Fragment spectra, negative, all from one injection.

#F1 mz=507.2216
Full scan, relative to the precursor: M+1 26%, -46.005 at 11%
220.1771 (1), 244.1495 (2), 285.1872 (3), 287.2010 (100, C19H27O2-), 287.2253 (1), 288.2048 (23), 289.2054 (1), 331.1908 (16, C20H27O4-), 332.1940 (5), 333.1997 (2), 407.2082 (1), 463.2327 (9, C25H35O8-), 464.2336 (2), 507.2218 (41, C26H35O10- (precursor))
-> Ion formula C26H35O10-; adduct and structure open. Eluted at 7.7 min. Collision energy 15.

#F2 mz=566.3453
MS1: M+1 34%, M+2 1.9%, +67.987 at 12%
112.9840 (4), 136.9152 (4), 171.0085 (5), 221.1534 (6, C14H21O2-), 224.0706 (3), 233.8373 (3), 242.0821 (4), 247.9868 (5), 280.0779 (4), 281.2476 (100, C18H33O2-), 282.2520 (22), 282.8434 (4), 291.7623 (5), 339.1946 (4), 345.8910 (3), 404.2841 (3), 422.7270 (4), 506.3247 (28, C25H49NO7P-), 507.3293 (5), 507.7917 (4), 508.3236 (4), 518.8362 (17)
-> Level 3: LPC 18:1 | C26H52NO7P | [M+HCOO]-. Double-bond position and branching are not determined. Eluted at 8.9 min. Collision energy 15.

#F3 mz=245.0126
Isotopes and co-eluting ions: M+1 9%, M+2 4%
79.9575 (2), 93.0711 (1), 106.0425 (20), 107.0449 (3), 119.0505 (52, C8H7O-), 120.0538 (4), 121.0659 (100, C8H9O-), 122.0691 (10), 149.0606 (1), 165.0562 (67, C9H9O3- from *Oc1cccc(CCC(=O)O)c1), 166.0594 (7), 167.0348 (3), 245.0128 (21, C9H9O6S- (precursor))
-> [M-H]-, C9H10O6S, c1cc(CCC(=O)O)cc(OS(=O)(=O)O)c1, 3-(3-Hydroxyphenyl)propionic acid sulfate [level 2]. Belongs to Phenylpropanoids and polyketides > Phenylpropanoic acids. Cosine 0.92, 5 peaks. Eluted at 2.3 min. Collision energy 15.

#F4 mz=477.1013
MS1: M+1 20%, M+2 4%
85.0294 (5, C4H5O2-), 113.0245 (9, C5H5O3-), 134.0374 (4), 136.0161 (5), 151.0033 (7), 158.0374 (3), 164.0110 (8), 174.0319 (5), 199.0393 (9, C12H7O3-), 200.0470 (7), 201.0189 (6), 202.0251 (3), 214.0637 (3), 241.0493 (5, C14H9O4-), 242.0573 (13), 257.0810 (7, C15H13O4-), 286.0476 (10), 301.0706 (100, C16H13O6-), 302.0734 (21), 303.0759 (4), 415.1021 (3), 477.1011 (30, C22H21O12- (precursor))
-> C22H21O12-; most likely C22H22O12 as [M-H]-. No structure assigned. Class: Flavonoids. Eluted at 5.1 min. Collision energy 15.
Ranked candidates for C22H22O12 [M-H]-: Hesperetin 7-O-glucuronide, COc1ccc(C2CC(=O)c3c(O)cc(OC4OC(C(=O)O)C(O)C(O)C4O)cc3O2)cc1O 0.10; none of these 0.90

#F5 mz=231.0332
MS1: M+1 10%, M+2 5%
79.9568 (1), 107.0868 (5, C8H11-), 109.0667 (5, C7H9O-), 138.0332 (1), 142.8792 (1), 144.8362 (1), 145.0184 (1), 145.0328 (1), 151.0360 (1), 151.0761 (100, C9H11O2-), 152.0764 (2), 152.0813 (11), 153.0808 (3), 154.0830 (2), 164.1245 (2), 167.0705 (1), 178.0938 (1), 216.0447 (2), 231.0350 (6, C9H11O5S- (precursor))
-> C9H11O5S-; most likely C9H12O5S as [M-H]-. No structure assigned. Class: Organic sulfuric acids and derivatives. Eluted at 4.1 min. Collision energy 15.
Ranked candidates for C9H12O5S [M-H]-: CCCc1cc(O)cc(OS(=O)(=O)O)c1 (in silico) 0.22; none of these 0.78

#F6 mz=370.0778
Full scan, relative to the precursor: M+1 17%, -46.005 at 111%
85.0294 (1), 93.0346 (25, C6H5O-), 94.0376 (1), 113.0261 (1), 121.0308 (2), 123.0465 (1), 134.0370 (5), 135.0413 (1), 150.0563 (100, C8H8NO2-), 151.0589 (11), 178.0268 (2), 193.0510 (3), 194.0463 (52, C9H8NO4-), 195.0496 (5), 195.0663 (2)
-> Ion formula C15H16NO10-; adduct and structure open. Class: Carboxylic acids and derivatives. Eluted at 2.0 min. Collision energy 15.

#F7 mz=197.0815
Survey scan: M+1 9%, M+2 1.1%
69.0341 (3, C4H5O-), 83.0510 (1, C5H7O-), 97.0125 (2), 97.0305 (2, C5H5O2-), 105.0356 (2), 105.0683 (1), 109.0306 (2, C6H5O2-), 110.0381 (2), 111.0452 (10, C6H7O2-), 112.0497 (2), 123.0466 (4, C7H7O2-), 125.0607 (3, C7H9O2-), 133.0679 (4), 135.0811 (12, C9H11O-), 136.0862 (3), 143.0727 (2), 153.0919 (100, C9H13O2-), 154.0948 (11), 155.0685 (1), 179.0689 (5), 189.0526 (2), 197.0814 (21, C10H13O4- (precursor))
-> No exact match. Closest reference: 5,9-dihydroxy-5,7,7-trimethyl-4,5a,6,8,8a,9-hexahydro-1H-azuleno[5,6-c]furan-3-one, CC1(C)CC2C(O)C3=C(CC(C)(O)C2C1)C(=O)OC3 ([M-H]- 265.1445), shifted by -68.0626 (-C5H8). That gives C10H14O4 ([M-H]-). The scaffold is a hypothesis. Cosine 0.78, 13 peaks. Eluted at 3.6 min. Collision energy 15.

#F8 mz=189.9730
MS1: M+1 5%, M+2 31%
60.0471 (2), 77.9654 (2), 78.9744 (1), 79.9811 (11), 111.0017 (1), 126.0120 (96, C6H5ClN-), 126.9962 (12, C6H4ClO-), 127.0479 (2), 128.0075 (13), 128.0116 (6), 128.9809 (1), 128.9935 (4), 143.0007 (1), 162.8492 (2), 164.0604 (2), 171.9432 (2), 189.9727 (100, C6H5ClNO2S- (precursor))
-> C6H5ClNO2S-; most likely C6H6ClNO2S as [M-H]-. No structure assigned. Class: Benzene and substituted derivatives. Eluted at 7.0 min. Collision energy 15.
Ranked candidates for C6H6ClNO2S [M-H]-: 4-Chlorobenzenesulfonamide, NS(=O)(=O)c1ccc(Cl)cc1 0.17; none of these 0.83

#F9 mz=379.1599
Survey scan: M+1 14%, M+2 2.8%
59.0131 (2, C2H3O2-), 71.0138 (3, C3H3O2-), 75.0085 (2, C2H3O3-), 85.0294 (7, C4H5O2-), 95.0140 (3, C5H3O2-), 113.0244 (7, C5H5O3-), 113.0984 (3, C7H13O-), 123.1184 (2, C9H15-), 157.0131 (2, C6H5O5-), 157.1234 (4, C9H17O2-), 175.0263 (3, C6H7O6-), 185.1180 (20, C10H17O3-), 186.1198 (2), 193.0345 (2, C6H9O7-), 199.1341 (2, C11H19O3-), 203.1285 (18, C10H19O4-), 204.1313 (3), 243.1237 (2, C12H19O5-), 286.1037 (1), 361.1488 (4, C16H25O9-), 362.1511 (2), 379.1590 (100, C16H27O10- (precursor))
-> C16H27O10-; most likely C16H28O10 as [M-H]-. No structure assigned. Eluted at 3.1 min. Collision energy 15.

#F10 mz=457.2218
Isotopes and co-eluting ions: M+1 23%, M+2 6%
83.0502 (6, C5H7O-), 133.0657 (6, C9H9O-), 175.1125 (5, C12H15O-), 199.1125 (4), 215.1427 (2), 227.1440 (11, C16H19O-), 229.1232 (2), 229.1597 (7, C16H21O-), 257.1536 (5, C17H21O2-), 281.1538 (12, C19H21O2-), 282.1579 (3), 283.1691 (8, C19H23O2-), 284.1726 (2), 309.1854 (2), 311.2007 (100, C21H27O2-), 312.2043 (19), 313.2065 (3), 355.1910 (6, C22H27O4-), 413.2318 (47, C25H33O5-), 414.2353 (13), 415.2404 (2), 457.2216 (92, C26H33O7- (precursor))
-> C26H33O7-; most likely C26H34O7 as [M-H]-. No structure assigned. Eluted at 7.1 min. Collision energy 15.

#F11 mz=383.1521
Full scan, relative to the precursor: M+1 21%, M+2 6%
75.0068 (1), 79.9573 (1), 85.0294 (2, C4H5O2-), 96.9601 (38, HO4S-), 97.9589 (1), 113.0242 (2, C5H5O3-), 119.8366 (1), 131.0836 (1), 159.0423 (1), 162.0667 (1), 187.1340 (1), 209.1149 (2), 211.1320 (1), 215.0959 (1), 216.0603 (1), 257.0746 (1), 271.1142 (1), 286.8493 (1), 303.1300 (1), 315.1810 (1), 341.1420 (1), 383.1519 (100, C19H27O6S- (precursor))
-> C19H27O6S-; most likely C19H28O6S as [M-H]-. No structure assigned. Class: Steroids and steroid derivatives. Eluted at 6.2 min. Collision energy 15.
Ranked candidates for C19H28O6S [M-H]-: 3beta-sulfooxy-16alpha-hydroxy-androst-5-en-17-one, CC12CCC3C(CC=C4CC(OS(=O)(=O)O)CCC43C)C1CC(O)C2=O 0.15; CC12CCC3C(C(O)C=C4CC(OS(=O)(=O)O)CCC43C)C1CCC2=O 0.07; CC12CCC3C(CC=C4CC(O)(OS(=O)(=O)O)CCC43C)C1CCC2=O 0.06; 11-ketoetiocholanolone sulfate, CC12CC(=O)C3C(CCC4CC(OS(=O)(=O)O)CCC43C)C1CCC2=O 0.05; 19-hydroxy-17-oxoandrost-5-en-3-yl sulfuric acid, CC12CCC3C(CC=C4CC(OS(=O)(=O)O)CCC43CO)C1CCC2=O 0.04; none of these 0.63

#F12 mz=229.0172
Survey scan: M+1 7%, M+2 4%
74.0236 (2), 103.0577 (3), 105.0717 (15, C8H9-), 107.0500 (22, C7H7O-), 108.0575 (3), 123.0443 (12, C7H7O2-), 128.9835 (2), 135.0423 (3), 136.0535 (2), 138.9438 (2), 149.0608 (100, C9H9O2-), 150.0654 (15), 151.0359 (2), 153.0564 (19, C8H9O3-), 156.0125 (20), 157.0196 (2), 158.0074 (6), 165.0535 (3), 169.0856 (6), 171.9774 (3), 212.2534 (2), 214.0916 (3)
-> C9H9O5S-; most likely C9H10O5S as [M-H]-. No structure assigned. Eluted at 3.3 min. Collision energy 15.
Ranked candidates for C9H10O5S [M-H]-: CC=Cc1cc(O)cc(OS(=O)(=O)O)c1 (in silico) 0.14; none of these 0.86

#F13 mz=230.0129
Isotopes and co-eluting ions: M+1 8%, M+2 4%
65.0387 (8, C5H5-), 79.9586 (7), 105.0359 (6, C7H5O-), 107.0509 (100, C7H7O-), 108.0553 (6), 109.0300 (5, C6H5O2-), 120.0469 (5, C7H6NO-), 135.0105 (9), 137.0252 (15, C7H5O3-), 138.0325 (24), 148.0410 (44, C8H6NO2-), 149.0254 (7, C8H5O3-), 149.0444 (17), 149.0620 (9), 149.0984 (5), 150.0567 (23, C8H8NO2-), 151.0014 (6), 151.0408 (29, C8H7O3-), 153.0192 (19, C7H5O4-), 153.0559 (16), 187.0077 (6, C7H7O4S-), 215.0915 (6)
-> C8H8NO5S-; most likely C8H9NO5S as [M-H]-. No structure assigned. Eluted at 2.1 min. Collision energy 15.
Ranked candidates for C8H9NO5S [M-H]-: Benzeneacetamide-4-O-sulphate, NC(=O)Cc1ccc(OS(=O)(=O)O)cc1 0.19; Paracetamol sulfate, CC(=O)Nc1ccc(OS(=O)(=O)O)cc1 0.03; none of these 0.78

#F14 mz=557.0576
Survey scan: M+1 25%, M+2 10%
85.0291 (5, C4H5O2-), 113.0236 (5, C5H5O3-), 151.0043 (3), 164.0106 (3), 174.0330 (3), 175.0241 (4, C6H7O6-), 199.0397 (5, C12H7O3-), 201.0184 (5), 227.0348 (3), 229.0168 (8, C9H9O5S-), 242.0591 (8), 254.9792 (3), 286.0469 (9), 301.0708 (100), 302.0747 (19), 381.0269 (54), 382.0304 (10), 383.0241 (3), 383.0342 (3), 477.1021 (28, C22H21O12-), 478.1057 (4), 557.0605 (7, C22H21O15S- (precursor))
-> C22H21O15S-; most likely C22H22O15S as [M-H]-. No structure assigned. Eluted at 3.1 min. Collision energy 15.

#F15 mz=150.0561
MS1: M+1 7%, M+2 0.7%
59.9675 (1), 93.0346 (100, C6H5O-), 94.0382 (6), 95.0386 (2), 121.0289 (2), 123.0097 (3), 123.0429 (1), 135.0458 (2), 147.1508 (1), 150.0568 (25, C8H8NO2- (precursor))
-> Ion formula C8H8NO2-; adduct and structure open. Eluted at 3.0 min. Collision energy 15.

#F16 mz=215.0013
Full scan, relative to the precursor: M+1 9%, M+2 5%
79.0545 (2), 91.9071 (1), 107.0519 (2), 108.0526 (1), 134.0367 (14), 135.0450 (100, C8H7O2-), 136.0484 (8), 137.0251 (1), 147.0422 (4), 147.0467 (1), 148.8259 (1), 161.0605 (1), 186.0547 (1), 214.9978 (1)
-> C8H7O5S-; most likely C8H8O5S as [M-H]-. No structure assigned. Eluted at 3.5 min. Collision energy 15.
Ranked candidates for C8H8O5S [M-H]-: (5-ethenyl-2-hydroxyphenyl)oxidanesulfonic acid, C=Cc1ccc(O)c(OS(=O)(=O)O)c1 0.21; (4-ethenyl-2-hydroxyphenyl) hydrogen sulfate, C=Cc1ccc(OS(=O)(=O)O)c(O)c1 (in silico) 0.05; none of these 0.74

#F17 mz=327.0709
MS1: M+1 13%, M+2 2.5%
71.0133 (2), 85.0287 (3), 87.0090 (1), 91.0193 (8), 92.0257 (5), 93.0335 (8, C6H5O-), 94.0392 (2), 99.0104 (2), 107.0502 (2), 109.0276 (3), 111.0076 (2), 113.0237 (5, C5H5O3-), 119.0131 (5), 121.0294 (15, C7H5O2-), 133.0278 (2), 135.0439 (4, C8H7O2-), 149.0585 (2), 151.0400 (100, C8H7O3-), 152.0425 (13), 187.0762 (2), 247.0542 (2), 301.0708 (2)
-> C14H15O9-; most likely C14H16O9 as [M-H]-. No structure assigned. Class: Organooxygen compounds. Eluted at 2.7 min. Collision energy 15.
Ranked candidates for C14H16O9 [M-H]-: CC(=O)c1ccc(OC2OC(C(=O)O)C(O)C(O)C2O)cc1O 0.10; none of these 0.90

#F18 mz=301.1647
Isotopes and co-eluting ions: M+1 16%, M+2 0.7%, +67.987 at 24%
59.0135 (26, C2H3O2-), 60.0166 (7), 109.0276 (6), 110.0368 (6), 115.0402 (100, C5H7O3-), 117.0340 (8, C8H5O-), 129.0936 (7, C7H13O2-), 139.0443 (12), 144.0606 (6), 157.0662 (7, C11H9O-), 167.1071 (6, C10H15O2-), 175.1022 (8), 185.1191 (19, C10H17O3-), 196.0535 (10), 229.1220 (6, C15H17O2-), 238.8395 (11), 239.1977 (9), 248.0867 (7), 255.1584 (6, C14H23O4-), 257.1062 (7), 277.0860 (7), 283.1523 (7)
-> Ion formula C15H25O6-; adduct and structure open. Eluted at 7.2 min. Collision energy 15.

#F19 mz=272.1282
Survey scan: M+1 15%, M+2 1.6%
108.0208 (2), 131.0509 (5, C9H7O-), 135.0435 (6), 145.0286 (7, C9H5O2-), 146.0365 (21), 147.0444 (5, C9H7O2-), 149.0622 (2), 159.0450 (63, C10H7O2-), 160.0524 (3), 161.0614 (4, C10H9O2-), 187.0400 (11, C11H7O3-), 193.1580 (3), 199.0638 (2), 200.0694 (4), 217.1898 (3), 230.1192 (13, C14H16NO2-), 231.1180 (3), 237.1483 (2), 255.1602 (10), 256.0753 (3), 270.1149 (2), 272.1284 (100, C16H18NO3- (precursor))
-> Ion formula C16H18NO3-; adduct and structure open. Eluted at 6.5 min. Collision energy 15.

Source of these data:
MS platform: Waters SYNAPT G2-S
